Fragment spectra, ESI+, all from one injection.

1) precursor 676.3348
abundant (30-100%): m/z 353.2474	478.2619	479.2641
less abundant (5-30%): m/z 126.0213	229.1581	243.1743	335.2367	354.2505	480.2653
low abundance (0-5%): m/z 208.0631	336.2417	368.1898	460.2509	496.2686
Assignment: Ion C32H54NO12S+, likely [M+H]+ of C32H53NO12S; structure open. Class: Steroids and steroid derivatives. (p = 0.91). Retention 4.0 min.
Peaks:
- 126.0213 = C2H8NO3S+
- 208.0631 = C7H14NO4S+
- 229.1581 = C16H21O+
- 243.1743 = C17H23O+
- 335.2367 = C24H31O+
- 353.2474 = C24H33O2+
- 368.1898 = C15H30NO9+
- 496.2686 = C29H38NO6+
Ranked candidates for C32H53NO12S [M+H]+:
- 0.07 CC(CCC(=O)NCCS(=O)(=O)O)C1CCC2C3C(O)CC4CC(=O)CCC4(C)C3CC(OC3OC(CO)C(O)C(O)C3O)C12C (in silico)
- 0.03 CC(CCC(=O)NCCS(=O)(=O)O)C1CCC2C3C(OC4OC(CO)C(O)C(O)C4O)CC4CC(=O)CCC4(C)C3CC(O)C12C (in silico)
- 0.90 something else

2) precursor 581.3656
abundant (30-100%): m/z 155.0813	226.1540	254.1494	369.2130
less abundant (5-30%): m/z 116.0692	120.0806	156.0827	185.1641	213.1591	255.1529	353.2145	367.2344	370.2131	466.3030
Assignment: Ion C28H49N6O7+, likely [M+H]+ of C28H48N6O7; structure open. (p = 0.96). Retention 3.3 min.
Peaks:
- 120.0806 = C8H10N+
- 155.0813 = C7H11N2O2+
- 185.1641 = C10H21N2O+
- 213.1591 = C11H21N2O2+
- 226.1540 = C11H20N3O2+
- 254.1494 = C12H20N3O3+
- 369.2130 = C17H29N4O5+

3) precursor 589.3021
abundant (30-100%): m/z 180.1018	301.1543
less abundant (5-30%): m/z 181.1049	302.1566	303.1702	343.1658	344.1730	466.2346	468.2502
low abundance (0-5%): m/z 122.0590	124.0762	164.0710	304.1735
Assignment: Ion C33H41N4O6+, likely [M+H]+ of C33H40N4O6; structure open. Class: Tetrapyrroles and derivatives. (p = 0.99). Retention 5.3 min.
Peaks:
- 180.1018 = C10H14NO2+
- 301.1543 = C17H21N2O3+
- 303.1702 = C17H23N2O3+
- 343.1658 = C19H23N2O4+
- 344.1730 = C22H22N3O+
Ranked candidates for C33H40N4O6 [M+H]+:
- 0.40 C=CC1=C(C)C(Cc2[nH]c(Cc3[nH]c(CC4NC(=O)C(C)=C4C=C)c(C)c3CCC(=O)O)c(CCC(=O)O)c2C)NC1=O
- 0.03 C=CC1=C(C)C(Cc2[nH]c(Cc3[nH]c(CC4NC(=O)C(C=C)=C4C)c(C)c3CCC(=O)O)c(CCC(=O)O)c2C)NC1=O (in silico)
- 0.57 something else

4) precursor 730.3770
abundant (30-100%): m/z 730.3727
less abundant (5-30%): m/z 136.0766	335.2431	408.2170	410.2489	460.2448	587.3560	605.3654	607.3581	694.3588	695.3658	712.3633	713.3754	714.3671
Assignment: Not annotated. Retention 4.7 min.

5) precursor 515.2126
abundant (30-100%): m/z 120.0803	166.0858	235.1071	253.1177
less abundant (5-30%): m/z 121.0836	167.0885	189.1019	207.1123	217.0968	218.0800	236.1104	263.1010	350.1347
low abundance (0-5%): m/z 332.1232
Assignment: Ion C25H31N4O8+, likely [M+H]+ of C25H30N4O8; structure open. Class: Polypeptides. (p = 1.00). Retention 3.4 min.
Peaks:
- 120.0803 = C8H10N+
- 166.0858 = C9H12NO2+
- 189.1019 = C11H13N2O+
- 207.1123 = C11H15N2O2+
- 217.0968 = C12H13N2O2+
- 218.0800 = C12H12NO3+
- 235.1071 = C12H15N2O3+
- 253.1177 = C12H17N2O4+
- 263.1010 = C13H15N2O4+
- 332.1232 = C16H18N3O5+
Ranked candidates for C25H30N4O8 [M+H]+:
- 0.17 NC(CC(=O)O)C(=O)NC(Cc1ccccc1)C(=O)NC(CO)C(=O)NC(Cc1ccccc1)C(=O)O (in silico)
- 0.05 NC(Cc1ccccc1)C(=O)NC(CC(=O)O)C(=O)NC(CO)C(=O)NC(Cc1ccccc1)C(=O)O (in silico)
- 0.78 something else

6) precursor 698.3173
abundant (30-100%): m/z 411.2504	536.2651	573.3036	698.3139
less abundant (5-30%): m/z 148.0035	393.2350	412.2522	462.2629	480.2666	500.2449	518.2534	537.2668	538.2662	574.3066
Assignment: Ion C32H53NNaO12S+, likely [M+Na]+ of C32H53NO12S; structure open. (p = 0.97). Retention 4.1 min.
Peaks:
- 148.0035 = C2H7NNaO3S+
- 411.2504 = C24H36NaO4+
- 518.2534 = C26H41NNaO6S+
- 698.3139 = C32H53NNaO12S+ precursor

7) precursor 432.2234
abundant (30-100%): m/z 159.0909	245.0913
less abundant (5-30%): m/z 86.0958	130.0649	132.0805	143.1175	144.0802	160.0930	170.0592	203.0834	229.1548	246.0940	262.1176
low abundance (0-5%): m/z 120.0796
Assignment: Ion C21H30N5O5+, likely [M+H]+ of C21H29N5O5; structure open. (p = 0.97). Retention 3.3 min.
Peaks:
- 86.0958 = C5H12N+
- 120.0796 = C8H10N+
- 130.0649 = C9H8N+
- 132.0805 = C9H10N+
- 143.1175 = C7H15N2O+
- 144.0802 = C10H10N+
- 159.0909 = C10H11N2+
- 170.0592 = C11H8NO+
- 229.1548 = C11H21N2O3+
- 245.0913 = C13H13N2O3+
- 262.1176 = C13H16N3O3+

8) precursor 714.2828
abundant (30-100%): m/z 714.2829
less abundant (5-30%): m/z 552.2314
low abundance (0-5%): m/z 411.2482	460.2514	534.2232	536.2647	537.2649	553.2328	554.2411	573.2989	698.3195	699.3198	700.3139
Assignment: No annotation. Retention 4.1 min.

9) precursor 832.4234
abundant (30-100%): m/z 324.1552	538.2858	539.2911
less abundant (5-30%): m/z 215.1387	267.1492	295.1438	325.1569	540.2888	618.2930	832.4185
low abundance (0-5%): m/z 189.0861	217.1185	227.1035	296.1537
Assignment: Ion C43H58N7O10+, likely [M+H]+ of C43H57N7O10; structure open. (p = 0.92). Retention 3.6 min.
Peaks:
- 189.0861 = C7H13N2O4+
- 215.1387 = C10H19N2O3+
- 227.1035 = C11H11N6+
- 267.1492 = C17H19N2O+
- 295.1438 = C18H19N2O2+
- 538.2858 = C25H40N5O8+
- 618.2930 = C33H40N5O7+
- 832.4185 = C43H58N7O10+ precursor
Ranked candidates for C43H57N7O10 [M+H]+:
- 0.18 CC(C)C(NC(=O)C1CCCN1C(=O)C(CCC(=O)O)NC(=O)C1CCCN1C(=O)C1CCCN1C(=O)C(Cc1ccccc1)NC(=O)C(N)Cc1ccccc1)C(=O)O (in silico)
- 0.82 something else

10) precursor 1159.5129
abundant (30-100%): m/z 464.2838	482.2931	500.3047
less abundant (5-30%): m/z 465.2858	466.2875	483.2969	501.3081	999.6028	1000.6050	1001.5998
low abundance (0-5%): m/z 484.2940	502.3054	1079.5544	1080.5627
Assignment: Precursor ion composition ; no structure assigned. Retention 4.3 min.

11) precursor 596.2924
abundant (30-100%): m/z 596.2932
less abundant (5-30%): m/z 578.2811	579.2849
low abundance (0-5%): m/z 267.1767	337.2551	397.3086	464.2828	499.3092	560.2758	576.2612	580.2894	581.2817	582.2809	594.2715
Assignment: No annotation. Retention 5.1 min.

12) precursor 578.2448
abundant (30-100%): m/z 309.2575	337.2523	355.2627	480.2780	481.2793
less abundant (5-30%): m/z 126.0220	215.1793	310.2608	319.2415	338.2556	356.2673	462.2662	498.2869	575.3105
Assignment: Ion C26H44NO9S2+, likely [M+H]+ of C26H43NO9S2; structure open. (p = 0.90). Retention 4.0 min.
Peaks:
- 126.0220 = C2H8NO3S+
- 215.1793 = C16H23+
- 309.2575 = C23H33+
- 319.2415 = C24H31+
- 337.2523 = C24H33O+
- 355.2627 = C24H35O2+
- 462.2662 = C22H40NO9+
- 480.2780 = C26H42NO5S+
- 498.2869 = C26H44NO6S+
Ranked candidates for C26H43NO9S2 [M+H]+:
- 0.15 CC(CCC(=O)NCCS(=O)(=O)O)C1CCC2C3CCC4CC(OS(=O)(=O)O)CCC4(C)C3CC(=O)C12C (in silico)
- 0.85 something else

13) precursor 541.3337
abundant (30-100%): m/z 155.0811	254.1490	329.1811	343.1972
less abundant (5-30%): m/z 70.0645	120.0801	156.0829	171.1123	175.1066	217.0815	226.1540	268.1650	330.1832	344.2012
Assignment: Ion C25H45N6O7+, likely [M+H]+ of C25H44N6O7; structure open. Class: Polypeptides. (p = 0.93). Retention 3.0 min.
Peaks:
- 70.0645 = C4H8N+
- 120.0801 = C8H10N+
- 155.0811 = C7H11N2O2+
- 171.1123 = C8H15N2O2+
- 175.1066 = C7H15N2O3+
- 226.1540 = C11H20N3O2+
- 254.1490 = C12H20N3O3+
- 268.1650 = C13H22N3O3+
- 329.1811 = C14H25N4O5+
- 343.1972 = C15H27N4O5+
Ranked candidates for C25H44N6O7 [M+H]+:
- 0.25 CC(C)CC(NC(=O)C(N)C(C)C)C(=O)N1CCCC1C(=O)NCC(=O)NC(C(=O)NCC(=O)O)C(C)C
- 0.75 something else

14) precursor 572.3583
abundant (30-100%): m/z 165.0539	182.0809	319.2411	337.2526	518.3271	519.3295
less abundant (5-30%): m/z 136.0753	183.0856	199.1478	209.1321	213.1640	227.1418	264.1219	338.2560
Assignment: Putatively Tyr-CA (C33H49NO7, [M+H]+): CC(CCC(=O)NC(Cc1ccc(O)cc1)C(=O)O)C1CCC2C3C(O)CC4CC(O)CCC4(C)C3CC(O)C12C. Retention 5.0 min.
Peaks:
- 136.0753 = C8H10NO+ tyrosine immonium
- 165.0539 = C9H9O3+ (*C(Cc1ccc(O)cc1)C(=O)O)
- 182.0809 = C9H12NO3+ (*NC(Cc1ccc(O)cc1)C(=O)O)
- 199.1478 = C15H19+
- 209.1321 = C16H17+
- 213.1640 = C16H21+
- 227.1418 = C16H19O+
- 264.1219 = C14H18NO4+ (*C(C)CCC(=O)NC(Cc1ccc(O)cc1)C(=O)O)
- 319.2411 = C24H31+
- 337.2526 = C24H33O+
- 518.3271 = C33H44NO4+

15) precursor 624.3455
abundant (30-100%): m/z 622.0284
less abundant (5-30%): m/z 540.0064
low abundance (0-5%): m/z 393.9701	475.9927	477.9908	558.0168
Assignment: No confident match or formula. Retention 4.6 min.

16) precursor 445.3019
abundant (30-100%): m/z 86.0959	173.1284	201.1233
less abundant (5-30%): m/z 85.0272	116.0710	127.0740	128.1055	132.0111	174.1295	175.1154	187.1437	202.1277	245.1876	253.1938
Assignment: Ion C21H41N4O6+, likely [M+H]+ of C21H40N4O6; structure open. (p = 0.92). Retention 3.7 min.
Peaks:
- 85.0272 = C4H5O2+
- 86.0959 = C5H12N+
- 116.0710 = C5H10NO2+
- 173.1284 = C8H17N2O2+
- 187.1437 = C9H19N2O2+
- 201.1233 = C9H17N2O3+
- 253.1938 = C19H25+

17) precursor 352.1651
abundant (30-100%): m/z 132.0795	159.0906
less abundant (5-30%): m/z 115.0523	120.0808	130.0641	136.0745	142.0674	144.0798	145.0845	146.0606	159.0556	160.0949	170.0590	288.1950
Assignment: Putatively Trp-Phe (C20H21N3O3, [M+H]+): NC(Cc1c[nH]c2ccccc12)C(=O)NC(Cc1ccccc1)C(=O)O. Retention 3.4 min.
Peaks:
- 120.0808 = C8H10N+ phenylalanine immonium
- 130.0641 = C9H8N+ indolylmethyl (quinolinium)
- 132.0795 = C9H10N+ (*Cc1c[nH]c2ccccc12)
- 144.0798 = C10H10N+
- 159.0906 = C10H11N2+ tryptophan immonium
- 170.0590 = C11H8NO+

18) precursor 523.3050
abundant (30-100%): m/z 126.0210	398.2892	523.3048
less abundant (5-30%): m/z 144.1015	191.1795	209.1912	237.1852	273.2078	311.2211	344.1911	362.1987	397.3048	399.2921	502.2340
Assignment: Ion C24H47N2O8S+, likely [M+H]+ of C24H46N2O8S; structure open. (p = 0.92). Retention 4.3 min.
Peaks:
- 126.0210 = C2H8NO3S+
- 144.1015 = C7H14NO2+
- 191.1795 = C14H23+
- 237.1852 = C15H25O2+
- 273.2078 = C18H27NO+•
- 311.2211 = C18H31O4+
- 362.1987 = C17H32NO5S+
- 397.3048 = C22H41N2O4+
- 398.2892 = C22H40NO5+
- 523.3048 = C24H47N2O8S+ precursor
Ranked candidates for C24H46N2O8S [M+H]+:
- 0.22 C[N+](C)(C)CC(CC(=O)[O-])OC(=O)CCCCCCCCCCCCCC(=O)NCCS(=O)(=O)O (in silico)
- 0.78 something else

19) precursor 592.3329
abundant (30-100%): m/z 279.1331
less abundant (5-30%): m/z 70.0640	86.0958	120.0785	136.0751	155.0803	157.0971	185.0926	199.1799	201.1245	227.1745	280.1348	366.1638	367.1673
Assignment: Ion C29H46N5O8+, likely [M+H]+ of C29H45N5O8; structure open. (p = 0.98). Retention 3.2 min.
Peaks:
- 70.0640 = C4H8N+
- 86.0958 = C5H12N+
- 136.0751 = C8H10NO+
- 155.0803 = C7H11N2O2+
- 157.0971 = C7H13N2O2+
- 199.1799 = C11H23N2O+
- 227.1745 = C12H23N2O2+
- 279.1331 = C14H19N2O4+
- 366.1638 = C17H24N3O6+
Ranked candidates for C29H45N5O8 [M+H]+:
- 0.05 CCC(C)C(N)C(=O)NC(C(=O)NC(CO)C(=O)N1CCCC1C(=O)NC(Cc1ccc(O)cc1)C(=O)O)C(C)CC (in silico)
- 0.04 CC(C)CC(N)C(=O)NC(CC(C)C)C(=O)NC(CO)C(=O)N1CCCC1C(=O)NC(Cc1ccc(O)cc1)C(=O)O (in silico)
- 0.03 CCC(C)C(NC(=O)C(N)CC(C)C)C(=O)NC(CO)C(=O)N1CCCC1C(=O)NC(Cc1ccc(O)cc1)C(=O)O (in silico)
- 0.88 something else

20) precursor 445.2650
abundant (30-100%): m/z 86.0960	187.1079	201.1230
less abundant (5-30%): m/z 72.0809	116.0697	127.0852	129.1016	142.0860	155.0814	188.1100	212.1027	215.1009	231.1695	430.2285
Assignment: Ion C20H37N4O7+, likely [M+H]+ of C20H36N4O7; structure open. Class: Polypeptides. (p = 0.94). Retention 3.0 min.
Peaks:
- 72.0809 = C4H10N+
- 86.0960 = C5H12N+
- 116.0697 = C5H10NO2+
- 129.1016 = C6H13N2O+
- 142.0860 = C7H12NO2+
- 155.0814 = C7H11N2O2+
- 187.1079 = C8H15N2O3+
- 201.1230 = C9H17N2O3+
- 212.1027 = C9H14N3O3+
- 215.1009 = C9H15N2O4+
- 231.1695 = C11H23N2O3+
Ranked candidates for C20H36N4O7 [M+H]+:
- 0.16 CC(C)CC(NC(=O)C(NC(=O)C(N)CC(=O)O)C(C)C)C(=O)NC(C(=O)O)C(C)C (in silico)
- 0.05 CCC(C)C(NC(=O)C(NC(=O)C(N)CC(=O)O)C(C)C)C(=O)NC(C(=O)O)C(C)C (in silico)
- 0.79 something else

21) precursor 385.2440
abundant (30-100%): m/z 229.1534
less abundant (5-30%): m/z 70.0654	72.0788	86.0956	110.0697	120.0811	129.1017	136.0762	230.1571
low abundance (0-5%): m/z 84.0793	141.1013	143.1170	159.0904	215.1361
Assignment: Ion C18H33N4O5+, likely [M+H]+ of C18H32N4O5; structure open. (p = 0.97). Retention 2.9 min.
Peaks:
- 70.0654 = C4H8N+
- 86.0956 = C5H12N+
- 120.0811 = C8H10N+
- 129.1017 = C6H13N2O+
- 136.0762 = C8H10NO+
- 159.0904 = C10H11N2+
- 229.1534 = C11H21N2O3+
Ranked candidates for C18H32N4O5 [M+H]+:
- 0.12 CCC(C)C(NC(=O)C1CCCN1C(=O)C(NC(=O)CN)C(C)C)C(=O)O (in silico)
- 0.05 CC(C)CC(NC(=O)C1CCCN1C(=O)C(NC(=O)CN)C(C)C)C(=O)O (in silico)
- 0.83 something else

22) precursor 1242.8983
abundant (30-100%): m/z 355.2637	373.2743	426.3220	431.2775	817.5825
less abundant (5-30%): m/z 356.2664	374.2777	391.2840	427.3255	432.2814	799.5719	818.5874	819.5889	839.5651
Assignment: Unknown. Retention 5.2 min.

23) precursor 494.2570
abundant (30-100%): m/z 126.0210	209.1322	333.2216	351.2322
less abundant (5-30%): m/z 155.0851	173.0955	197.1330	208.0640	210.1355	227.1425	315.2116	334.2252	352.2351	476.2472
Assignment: Level 3: related to the [M+H-H2O]+ ion of taurohyocholic acid, CC(CCC(=O)NCCS(=O)(=O)O)C1CCC2C3C(O)C(O)C4CC(O)CCC4(C)C3CCC12C, with -H4 (-4.0313 Da). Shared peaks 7, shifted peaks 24. That gives C26H40NO6S+. The link is tentative. Retention 4.4 min.
Peaks:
- 126.0210 = C2H8NO3S+
- 155.0851 = C12H11+
- 173.0955 = C12H13O+
- 208.0640 = C7H14NO4S+
- 209.1322 = C16H17+
- 227.1425 = C16H19O+
- 315.2116 = C21H31S+
- 333.2216 = C24H29O+
- 351.2322 = C24H31O2+
- 476.2472 = C26H38NO5S+

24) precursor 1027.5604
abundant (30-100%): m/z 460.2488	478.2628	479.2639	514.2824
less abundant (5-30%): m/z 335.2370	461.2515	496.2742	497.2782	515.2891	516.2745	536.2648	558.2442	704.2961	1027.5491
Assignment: Ion formula C52H87N2O14S2+; adduct and structure open. (p = 0.97). Retention 4.4 min.
Peaks:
- 335.2370 = C24H31O+
- 704.2961 = C29H54NO14S2+
- 1027.5491 = C52H87N2O14S2+ precursor
Ranked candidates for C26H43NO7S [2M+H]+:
- 0.18 7-oxo-taurodeoxycholate, CC(CCC(=O)NCCS(=O)(=O)O)C1CCC2C3C(=O)CC4CC(O)CCC4(C)C3CC(O)C12C
- 0.82 something else

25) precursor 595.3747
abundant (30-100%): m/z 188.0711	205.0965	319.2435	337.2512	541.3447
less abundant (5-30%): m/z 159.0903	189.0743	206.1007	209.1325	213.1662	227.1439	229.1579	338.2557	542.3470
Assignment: Level 2: Trp-CA | C35H50N2O6 | [M+H]+ | CC(CCC(=O)NC(Cc1c[nH]c2ccccc12)C(=O)O)C1CCC2C3C(O)CC4CC(O)CCC4(C)C3CC(O)C12C. Retention 5.5 min.
Peaks:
- 159.0903 = C10H11N2+ tryptophan immonium
- 205.0965 = C11H13N2O2+ (*NC(Cc1c[nH]c2ccccc12)C(=O)O)
- 209.1325 = C16H17+
- 229.1579 = C16H21O+
- 337.2512 = C24H33O+

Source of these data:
Organism: Acinonyx jubatus
Mass spectrometer: maXis
Run details: treatment: pre-transition diet; material: feces; health: healthy
Study: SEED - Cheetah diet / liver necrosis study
